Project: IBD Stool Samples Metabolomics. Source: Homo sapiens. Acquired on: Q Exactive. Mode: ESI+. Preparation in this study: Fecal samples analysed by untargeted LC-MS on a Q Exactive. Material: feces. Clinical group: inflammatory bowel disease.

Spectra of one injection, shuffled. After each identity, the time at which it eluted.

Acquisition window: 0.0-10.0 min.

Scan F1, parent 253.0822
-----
mz[72.0448]=263 <C3H6NO+>
mz[72.0812]=34
mz[84.0810]=38
mz[86.0968]=21
mz[95.0605]=71 <C5H7N2+>
mz[95.0857]=18
mz[100.0394]=1000 <C4H6NO2+>
mz[101.0430]=50
mz[104.0530]=27
mz[112.0872]=63
mz[120.0812]=20
mz[133.0655]=20
mz[136.0399]=50 <C7H6NO2+>
mz[136.0761]=20
mz[137.0604]=20
mz[147.0813]=27
mz[152.0344]=18
mz[153.0421]=22
mz[154.0502]=305 <C7H8NO3+>
mz[166.0868]=20
mz[172.0760]=26
mz[172.8176]=19
mz[211.0719]=60 <C9H11N2O4+>
mz[213.8314]=18
mz[218.0816]=65
mz[228.1823]=18
mz[236.0922]=139
mz[236.1760]=23
-----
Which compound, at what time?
Ion C11H13N2O5+, likely [M+H]+ of C11H12N2O5; structure open. It comes off at 1.20 min.
Chance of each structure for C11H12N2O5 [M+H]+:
  5-[(2-acetamidoacetyl)amino]-2-hydroxybenzoic acid, CC(=O)NCC(=O)Nc1ccc(O)c(C(=O)O)c1 (0.25)
  2-[(2-acetamidoacetyl)amino]-5-hydroxybenzoic acid, CC(=O)NCC(=O)Nc1ccc(O)cc1C(=O)O (0.04)
  none of these (0.71)

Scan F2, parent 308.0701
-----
mz[94.0526]=161 <C5H6N2+•>
mz[94.0652]=129 <C6H8N+>
mz[95.0493]=20
mz[95.0605]=162 <C5H7N2+>
mz[104.0496]=27 <C7H6N+>
mz[108.0446]=135 <C6H6NO+>
mz[108.0683]=16
mz[122.0603]=11
mz[132.0448]=26 <C8H6NO+>
mz[150.0552]=253 <C8H8NO2+>
mz[151.0583]=20
mz[152.0708]=20
mz[153.1024]=20
mz[156.0116]=11
mz[157.0068]=63 <C5H5N2O2S+>
mz[166.0501]=155 <C8H8NO3+>
mz[167.0535]=12
mz[168.0657]=39 <C8H10NO3+>
mz[178.0614]=133 <C8H8N3O2+>
mz[184.0875]=53 <C11H10N3+>
mz[196.0875]=49 <C12H10N3+>
mz[214.0172]=558 <C8H8NO4S+>
mz[215.0208]=53
mz[224.0820]=95 <C13H10N3O+>
mz[225.0856]=13
mz[242.0925]=213 <C13H12N3O2+>
mz[243.0963]=30
mz[308.0701]=1000 <C13H14N3O4S+ precursor>
-----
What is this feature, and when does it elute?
Ion C13H14N3O4S+, likely [M+H]+ of C13H13N3O4S; structure open. Class: Benzene and substituted derivatives. It comes off at 1.86 min.
Chance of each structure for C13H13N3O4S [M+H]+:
  O=C(CO)Nc1ccc(S(=O)(=O)Nc2ccccn2)cc1 (in silico) (0.22)
  none of these (0.78)

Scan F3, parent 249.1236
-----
mz[84.0810]=52 <C5H10N+>
mz[86.0965]=76 <C5H12N+>
mz[91.8881]=65
mz[91.8909]=58
mz[108.0447]=56 <C6H6NO+>
mz[111.0441]=48 <C6H7O2+>
mz[130.0655]=115 <C9H8N+>
mz[137.0603]=193 <C8H9O2+>
mz[144.0811]=333 <C10H10N+>
mz[155.0704]=73 <C8H11O3+>
mz[156.0116]=146
mz[158.0966]=667 <C11H12N+>
mz[159.0999]=84
mz[160.0755]=59 <C10H10NO+>
mz[168.0810]=186 <C12H10N+>
mz[170.0968]=51 <C12H12N+>
mz[172.0759]=475 <C11H10NO+>
mz[173.0799]=68
mz[184.0876]=79
mz[188.0707]=187 <C11H10NO2+>
mz[196.0764]=106 <C13H10NO+>
mz[214.0867]=441 <C13H12NO2+>
mz[215.0905]=58
mz[231.1132]=228 <C13H15N2O2+>
mz[232.0972]=1000 <C13H14NO3+>
mz[233.0844]=124
mz[233.1002]=181
mz[249.1238]=130 <C13H17N2O3+ precursor>
-----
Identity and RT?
Ion C13H17N2O3+, likely [M+H]+ of C13H16N2O3; structure open. It comes off at 1.24 min.
Chance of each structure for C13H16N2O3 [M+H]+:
  2-amino-3-[2-(2-hydroxyethyl)-1H-indol-3-yl]propanoic acid, NC(Cc1c(CCO)[nH]c2ccccc12)C(=O)O (0.19)
  NC(CC12OCCC1Nc1ccccc12)C(=O)O (0.03)
  NC(CC12CCOC1Nc1ccccc12)C(=O)O (0.03)
  none of these (0.75)

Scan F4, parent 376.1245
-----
mz[70.0653]=142 <C4H8N+>
mz[72.0811]=197 <C4H10N+>
mz[84.0811]=173 <C5H10N+>
mz[86.0966]=416 <C5H12N+>
mz[116.0709]=169 <C5H10NO2+>
mz[121.9197]=134
mz[127.8615]=138
mz[132.0447]=205 <C8H6NO+>
mz[134.0604]=303 <C8H8NO+>
mz[136.0400]=310 <C7H6NO2+>
mz[138.0553]=160 <C7H8NO2+>
mz[150.0555]=485 <C8H8NO2+>
mz[151.0393]=398 <C8H7O3+>
mz[174.0923]=173 <C11H12NO+>
mz[178.0503]=775 <C9H8NO3+>
mz[179.0343]=886 <C9H7O4+>
mz[182.0449]=1000 <C8H8NO4+>
mz[196.0613]=486 <C9H10NO4+>
mz[198.1134]=417 <C10H16NO3+>
mz[212.9649]=154
mz[225.1460]=177
mz[232.1342]=172
mz[238.0713]=471 <C11H12NO5+>
mz[316.1030]=153 <C13H18NO8+>
-----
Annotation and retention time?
The ion is C15H22NO10+. It comes off at 1.47 min.

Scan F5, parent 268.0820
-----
mz[84.0810]=53 <C5H10N+>
mz[86.0602]=95 <C4H8NO+>
mz[86.0967]=65
mz[91.8897]=58
mz[95.0855]=64 <C7H11+>
mz[99.0441]=42 <C5H7O2+>
mz[109.0764]=119
mz[120.0811]=211 <C8H10N+>
mz[121.0844]=56
mz[136.0399]=66 <C7H6NO2+>
mz[152.0346]=83 <C7H6NO3+>
mz[153.0425]=242 <C7H7NO3+•>
mz[154.0504]=177 <C7H8NO3+>
mz[162.0554]=81 <C9H8NO2+>
mz[166.0502]=43 <C8H8NO3+>
mz[172.0399]=245 <C10H6NO2+>
mz[190.0504]=674 <C10H8NO3+>
mz[191.0536]=60
mz[204.0662]=71 <C11H10NO3+>
mz[214.0507]=133 <C12H8NO3+>
mz[216.0294]=206 <C11H6NO4+>
mz[232.0607]=454 <C12H10NO4+>
mz[233.0639]=91
mz[234.0401]=1000 <C11H8NO5+>
mz[250.0713]=765 <C12H12NO5+>
mz[251.0746]=84
mz[252.0505]=332 <C11H10NO6+>
mz[268.0819]=519 <C12H14NO6+ precursor>
-----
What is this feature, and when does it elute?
Ion C12H14NO6+, likely [M+H]+ of C12H13NO6; structure open. It comes off at 1.55 min.

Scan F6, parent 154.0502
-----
mz[51.9406]=10
mz[65.0390]=7
mz[67.0547]=7
mz[68.0499]=10
mz[72.9375]=44
mz[80.0498]=12
mz[81.0701]=9
mz[90.9478]=14
mz[92.0496]=38 <C6H6N+>
mz[95.0493]=8
mz[108.0446]=131 <C6H6NO+>
mz[108.0810]=8
mz[109.0651]=11
mz[109.1015]=7
mz[110.0603]=26 <C6H8NO+>
mz[111.0443]=9
mz[113.9640]=97
mz[126.0555]=13
mz[126.0919]=8
mz[126.9725]=7
mz[131.9513]=9
mz[131.9747]=24
mz[136.0398]=364 <C7H6NO2+>
mz[136.0763]=7
mz[137.0431]=29
mz[137.0605]=8
mz[149.9618]=12
mz[154.0502]=1000 <C7H8NO3+ precursor>
-----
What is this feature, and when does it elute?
Ion C7H8NO3+, likely [M+H]+ of C7H7NO3; structure open. Class: Benzene and substituted derivatives. It comes off at 1.62 min.
Chance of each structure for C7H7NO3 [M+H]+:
  5-Aminosalicylic acid, Nc1ccc(O)c(C(=O)O)c1 (0.31)
  Iso-maleimycin, O=C1NC(=O)C2=C1CC(O)C2 (0.06)
  2-Amino-5-hydroxybenzoic acid, Nc1ccc(O)cc1C(=O)O (0.06)
  3-Hydroxyanthranilic acid, Nc1c(O)cccc1C(=O)O (0.06)
  none of these (0.51)

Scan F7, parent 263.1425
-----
mz[56.0500]=464 <C3H6N+>
mz[57.0533]=16
mz[61.0111]=97 <C2H5S+>
mz[70.0655]=24
mz[74.0604]=48 <C3H8NO+>
mz[84.0446]=12
mz[86.0966]=51 <C5H12N+>
mz[104.0530]=1000 <C4H10NS+>
mz[105.0563]=44
mz[106.0487]=22
mz[116.0709]=193 <C5H10NO2+>
mz[120.0811]=171 <C8H10N+>
mz[121.0843]=14
mz[132.1023]=53 <C6H14NO2+>
mz[169.1339]=18
mz[172.1157]=23
mz[188.0711]=18
mz[198.1129]=24
mz[210.0614]=11
mz[215.1392]=78 <C10H19N2O3+>
mz[216.1425]=10
mz[217.1368]=23
mz[238.0561]=14
mz[254.0511]=10
mz[263.1418]=88 <C11H23N2O3S+ precursor>
-----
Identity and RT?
Ion C11H23N2O3S+, likely [M+H]+ of C11H22N2O3S; structure open. Class: Carboxylic acids and derivatives. It comes off at 1.92 min.
Chance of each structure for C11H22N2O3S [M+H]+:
  methionylisoleucine, CCC(C)C(NC(=O)C(N)CCSC)C(=O)O (0.30)
  Met-Leu, CSCCC(N)C(=O)NC(CC(C)C)C(=O)O (0.17)
  none of these (0.53)

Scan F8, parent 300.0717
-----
mz[70.0655]=117 <C4H8N+>
mz[71.0495]=109 <C4H7O+>
mz[72.0812]=89 <C4H10N+>
mz[75.0444]=383 <C3H7O2+>
mz[84.0810]=45 <C5H10N+>
mz[85.0285]=158 <C4H5O2+>
mz[86.0965]=288
mz[89.0599]=39
mz[91.8886]=45
mz[95.0855]=41 <C7H11+>
mz[99.0441]=49 <C5H7O2+>
mz[116.0708]=331 <C5H10NO2+>
mz[129.0550]=40
mz[129.1026]=40
mz[136.0399]=94 <C7H6NO2+>
mz[148.0397]=63 <C8H6NO2+>
mz[154.0501]=251 <C7H8NO3+>
mz[157.1338]=178
mz[166.0501]=1000 <C8H8NO3+>
mz[167.0535]=113
mz[178.0501]=57 <C9H8NO3+>
mz[198.0224]=59
mz[208.0608]=39
mz[236.0552]=80 <C11H10NO5+>
mz[254.0661]=120 <C11H12NO6+>
mz[282.0876]=116
mz[283.0720]=109
mz[300.0707]=40 <C12H14NO8+ precursor>
-----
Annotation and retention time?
Ion C12H14NO8+, likely [M+H]+ of C12H13NO8; structure open. It comes off at 1.34 min.

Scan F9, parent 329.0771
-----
mz[116.0709]=14
mz[249.0659]=12
mz[265.0608]=13
mz[293.0558]=243 <C16H9N2O4+>
mz[294.0595]=42
mz[311.0665]=1000 <C16H11N2O5+>
mz[312.0699]=187
mz[313.0720]=14
mz[329.0771]=342 <C16H13N2O6+ precursor>
-----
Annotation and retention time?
Ion C16H13N2O6+, likely [M+H]+ of C16H12N2O6; structure open. It comes off at 1.23 min.
Chance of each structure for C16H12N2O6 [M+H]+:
  Actinocin, Cc1c2oc3c(C)ccc(C(=O)O)c3nc-2c(C(=O)O)c(N)c1=O (0.16)
  O=C(O)c1cccc(N=CC=Nc2cccc(C(=O)O)c2O)c1O (0.10)
  O=C(O)c1cc(N=CC=Nc2ccc(O)c(C(=O)O)c2)ccc1O (0.05)
  O=C(O)c1ccc(N=CC=Nc2ccc(C(=O)O)c(O)c2)cc1O (0.04)
  none of these (0.65)

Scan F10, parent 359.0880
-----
mz[70.0655]=83 <C4H8N+>
mz[72.0811]=146
mz[84.0446]=86 <C4H6NO+>
mz[86.0965]=693
mz[102.0552]=50 <C4H8NO2+>
mz[116.0708]=360
mz[129.1025]=57
mz[136.0398]=88 <C7H6NO2+>
mz[143.1181]=141
mz[151.0388]=42 <C8H7O3+>
mz[154.0503]=73 <C7H8NO3+>
mz[164.0343]=47 <C8H6NO3+>
mz[173.0086]=43 <C6H5O6+>
mz[179.0341]=76 <C9H7O4+>
mz[189.1234]=44
mz[197.1286]=56
mz[199.1808]=181
mz[215.1393]=148
mz[227.1754]=53
mz[247.1290]=60
mz[277.0614]=86 <C16H9N2O3+>
mz[305.0557]=259 <C17H9N2O4+>
mz[306.0589]=46
mz[323.0666]=906 <C17H11N2O5+>
mz[324.0707]=168
mz[341.0771]=1000 <C17H13N2O6+>
mz[342.0801]=236
mz[359.0877]=521 <C17H15N2O7+ precursor>
-----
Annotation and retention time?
Formula C17H14N2O7 ([M+H]+), rings plus double bonds: 12. No structure assigned. It comes off at 1.44 min.

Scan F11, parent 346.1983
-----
mz[56.0501]=82 <C3H6N+>
mz[58.9050]=66
mz[59.9248]=60
mz[70.0655]=135 <C4H8N+>
mz[72.0811]=1000 <C4H10N+>
mz[84.0446]=129 <C4H6NO+>
mz[84.0810]=124 <C5H10N+>
mz[85.0285]=73 <C4H5O2+>
mz[86.0966]=702 <C5H12N+>
mz[91.8902]=87
mz[102.0551]=178 <C4H8NO2+>
mz[137.8622]=79
mz[143.0745]=83
mz[183.1136]=195 <C9H15N2O2+>
mz[187.0304]=84
mz[198.0948]=78
mz[199.1813]=315 <C11H23N2O+>
mz[201.1240]=476 <C9H17N2O3+>
mz[229.1184]=537 <C10H17N2O4+>
mz[231.8795]=81
mz[244.9185]=75
mz[343.7750]=79
-----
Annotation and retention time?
Ion C15H28N3O6+, likely [M+H]+ of C15H27N3O6; structure open. It comes off at 1.35 min.

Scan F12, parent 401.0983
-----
mz[70.0655]=499 <C4H8N+>
mz[72.0811]=97
mz[86.0966]=269
mz[95.0605]=183 <C5H7N2+>
mz[108.0447]=93 <C6H6NO+>
mz[129.1025]=94
mz[156.0116]=248
mz[185.0715]=124 <C11H9N2O+>
mz[215.1394]=106
mz[225.0662]=135 <C13H9N2O2+>
mz[225.1715]=89
mz[226.0740]=324 <C13H10N2O2+•>
mz[227.0452]=275 <C12H7N2O3+>
mz[227.0820]=245 <C13H11N2O2+>
mz[228.0533]=555 <C12H8N2O3+•>
mz[229.0611]=1000 <C12H9N2O3+>
mz[229.1549]=105
mz[243.0765]=79 <C13H11N2O3+>
mz[247.0716]=298 <C12H11N2O4+>
mz[257.0561]=119 <C13H9N2O4+>
mz[275.0663]=92 <C13H11N2O5+>
mz[288.2036]=129
mz[347.0663]=94 <C19H11N2O5+>
mz[365.0773]=418 <C19H13N2O6+>
mz[366.0812]=112
mz[383.0877]=860 <C19H15N2O7+>
mz[384.0909]=254
mz[401.0983]=426 <C19H17N2O8+ precursor>
-----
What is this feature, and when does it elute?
Ion formula probably C19H17N2O8+. It comes off at 1.98 min.

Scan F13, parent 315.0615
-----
mz[72.0811]=41
mz[86.0966]=15
mz[116.0709]=18
mz[171.1494]=27
mz[235.0505]=13
mz[251.0453]=15
mz[279.0403]=221
mz[280.0439]=39
mz[297.0508]=1000 <C15H9N2O5+>
mz[298.0543]=166
mz[299.0566]=12
mz[315.0613]=275 <C15H11N2O6+ precursor>
-----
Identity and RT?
Ion C15H11N2O6+, likely [M+H]+ of C15H10N2O6; structure open. It comes off at 1.87 min.

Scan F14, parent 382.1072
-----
mz[69.0337]=39 <C4H5O+>
mz[70.0656]=39 <C4H8N+>
mz[72.0811]=65 <C4H10N+>
mz[73.0287]=84 <C3H5O2+>
mz[74.0602]=47 <C3H8NO+>
mz[91.8889]=47
mz[93.0574]=45 <C6H7N+•>
mz[95.0605]=75 <C5H7N2+>
mz[96.0444]=45 <C5H6NO+>
mz[106.0650]=34 <C7H8N+>
mz[108.0447]=225 <C6H6NO+>
mz[113.0599]=40 <C6H9O2+>
mz[120.0811]=84 <C8H10N+>
mz[122.0604]=40 <C7H8NO+>
mz[124.0397]=127 <C6H6NO2+>
mz[127.9523]=35
mz[134.0604]=44 <C8H8NO+>
mz[156.0117]=99 <C6H6NO2S+>
mz[157.0068]=69 <C5H5N2O2S+>
mz[184.0876]=68 <C11H10N3+>
mz[208.0873]=37 <C13H10N3+>
mz[224.0921]=155 <C11H14NO4+>
mz[224.7718]=34
mz[240.0870]=131 <C11H14NO5+>
mz[288.0536]=228 <C11H14NO6S+>
mz[308.9698]=34
mz[341.0797]=36 <C14H17N2O6S+>
mz[382.1071]=1000 <C16H20N3O6S+ precursor>
-----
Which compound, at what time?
Ion C16H20N3O6S+, likely [M+H]+ of C16H19N3O6S; structure open. Class: Benzene and substituted derivatives. It comes off at 1.46 min.
Chance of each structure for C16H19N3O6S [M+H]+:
  O=S(=O)(Nc1ccccn1)c1ccc(NC2OCC(O)C(O)C2O)cc1 (in silico) (0.22)
  O=S(=O)(Nc1ccccn1)c1ccc(N=CC(O)C(O)C(O)CO)cc1 (0.05)
  none of these (0.73)

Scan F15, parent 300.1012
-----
mz[70.0655]=162 <C4H8N+>
mz[72.0811]=115 <C4H10N+>
mz[84.0809]=127 <C5H10N+>
mz[84.0877]=55
mz[86.0602]=641 <C4H8NO+>
mz[86.0966]=288 <C5H12N+>
mz[89.0598]=83 <C4H9O2+>
mz[91.8887]=84
mz[95.0857]=57 <C7H11+>
mz[99.0441]=57 <C5H7O2+>
mz[108.0446]=212 <C6H6NO+>
mz[116.0708]=366 <C5H10NO2+>
mz[134.0605]=222 <C8H8NO+>
mz[148.0401]=62 <C8H6NO2+>
mz[154.0505]=117 <C7H8NO3+>
mz[156.0114]=92 <C6H6NO2S+>
mz[157.1337]=90
mz[162.0661]=56 <C8H8N3O+>
mz[166.0501]=163 <C8H8NO3+>
mz[198.0225]=1000 <C8H8NO3S+>
mz[199.0256]=124
mz[200.0178]=69 <C11H6NOS+>
mz[237.1134]=60
mz[265.1440]=110
mz[282.0434]=95
mz[282.0889]=93
mz[283.0737]=117
mz[300.1015]=322 <C12H18N3O4S+ precursor>
-----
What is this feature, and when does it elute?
Ion C12H18N3O4S+, likely [M+H]+ of C12H17N3O4S; structure open. It comes off at 1.50 min.

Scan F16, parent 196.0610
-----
mz[89.0598]=21
mz[107.0857]=11
mz[108.0445]=62 <C6H6NO+>
mz[110.0603]=31
mz[134.0968]=16
mz[136.0398]=574 <C7H6NO2+>
mz[137.0431]=43
mz[137.0601]=11
mz[149.9618]=15
mz[150.0554]=11
mz[152.0709]=67 <C8H10NO2+>
mz[154.0502]=62 <C7H8NO3+>
mz[172.9778]=10
mz[178.0503]=1000 <C9H8NO3+>
mz[179.0536]=103
mz[179.0819]=16
mz[179.1073]=10
mz[196.0611]=728 <C9H10NO4+ precursor>
-----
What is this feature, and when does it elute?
The ion is C9H10NO4+. It comes off at 1.81 min.

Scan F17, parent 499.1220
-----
mz[92.0495]=32
mz[95.0605]=85 <C5H7N2+>
mz[108.0446]=83 <C6H6NO+>
mz[110.0604]=11
mz[156.0117]=382 <C6H6NO2S+>
mz[157.0066]=28
mz[157.0149]=18
mz[184.0875]=151
mz[185.0909]=13
mz[250.0648]=1000
mz[251.0683]=120
mz[252.0605]=22
-----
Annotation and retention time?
The ion is C22H23N6O4S2+. Class: Benzene and substituted derivatives. It comes off at 1.64 min.

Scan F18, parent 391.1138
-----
mz[136.0397]=109 <C7H6NO2+>
mz[149.0236]=63 <C8H5O3+>
mz[152.0708]=27
mz[154.0501]=11
mz[178.0502]=504 <C9H8NO3+>
mz[179.0535]=50
mz[196.0610]=1000 <C9H10NO4+>
mz[197.0644]=104
-----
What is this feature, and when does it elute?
The ion is C18H19N2O8+. Class: Benzene and substituted derivatives. It comes off at 1.87 min.

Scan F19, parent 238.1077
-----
mz[67.0547]=83 <C5H7+>
mz[71.0860]=64 <C5H11+>
mz[81.0702]=100 <C6H9+>
mz[84.0809]=83 <C5H10N+>
mz[85.0650]=75 <C5H9O+>
mz[86.0965]=147 <C5H12N+>
mz[89.0598]=96 <C4H9O2+>
mz[105.0699]=71 <C8H9+>
mz[107.0856]=111 <C8H11+>
mz[108.0446]=63 <C6H6NO+>
mz[109.1015]=73 <C8H13+>
mz[120.0811]=122 <C8H10N+>
mz[121.0648]=63 <C8H9O+>
mz[123.0805]=89 <C8H11O+>
mz[133.0860]=68 <C6H13O3+>
mz[136.0400]=69 <C7H6NO2+>
mz[143.0705]=81 <C7H11O3+>
mz[147.0443]=86 <C9H7O2+>
mz[154.0501]=167 <C7H8NO3+>
mz[166.0501]=649 <C8H8NO3+>
mz[192.0660]=72 <C10H10NO3+>
mz[202.0868]=479 <C12H12NO2+>
mz[220.0607]=67
mz[220.0970]=1000 <C12H14NO3+>
mz[221.1010]=132
mz[221.1182]=78
mz[222.0764]=150 <C11H12NO4+>
mz[238.1075]=743 <C12H16NO4+ precursor>
-----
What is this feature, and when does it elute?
Ion C12H16NO4+, likely [M+H]+ of C12H15NO4; structure open. It comes off at 1.30 min.
Chance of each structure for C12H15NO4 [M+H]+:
  CC(C)C1Cc2nc(O)c(C(=O)O)cc2CO1 (0.08)
  CCCC1Cc2nc(O)c(C(=O)O)cc2CO1 (0.05)
  none of these (0.87)

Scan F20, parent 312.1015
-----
mz[56.0501]=58 <C3H6N+>
mz[58.9085]=23
mz[70.0655]=43 <C4H8N+>
mz[84.0811]=41 <C5H10N+>
mz[86.0965]=36 <C5H12N+>
mz[97.0762]=333 <C5H9N2+>
mz[98.0601]=47 <C5H8NO+>
mz[108.0446]=144 <C6H6NO+>
mz[115.0869]=131 <C5H11N2O+>
mz[126.8839]=26
mz[130.0864]=25
mz[134.0603]=276 <C8H8NO+>
mz[136.0763]=48 <C8H10NO+>
mz[150.0554]=70 <C8H8NO2+>
mz[153.0556]=28
mz[162.0663]=41 <C8H8N3O+>
mz[165.0181]=26
mz[179.0695]=29
mz[198.0225]=705 <C8H8NO3S+>
mz[199.0261]=84
mz[216.9008]=27
mz[231.8343]=32
mz[232.7457]=29
mz[248.9001]=29
mz[276.0874]=61
mz[294.0968]=32
mz[312.1015]=1000 <C13H18N3O4S+ precursor>
-----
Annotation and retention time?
Ion C13H18N3O4S+, likely [M+H]+ of C13H17N3O4S; structure open. Class: Benzene and substituted derivatives. It comes off at 1.46 min.
